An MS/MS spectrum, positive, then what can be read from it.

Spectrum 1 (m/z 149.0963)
strong (>30%): 121.065 [C8H9O+]
medium (5-30%): 93.070 [C7H9+] 103.055 [C8H7+] 149.096 [C10H13O+ precursor]
weak (<5%): 91.055 [C7H7+] 95.050
-> The ion is C10H13O+. (p = 1.00). RT 5.3 min.

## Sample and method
Organism: Homo sapiens
MS platform: Q Exactive
Extract: methanol-water (4:1)
Clinical group: healthy
Method: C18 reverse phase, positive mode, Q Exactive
Material: blood plasma
Data set: Metabolomic analysis of Alzheimers Disease
Repository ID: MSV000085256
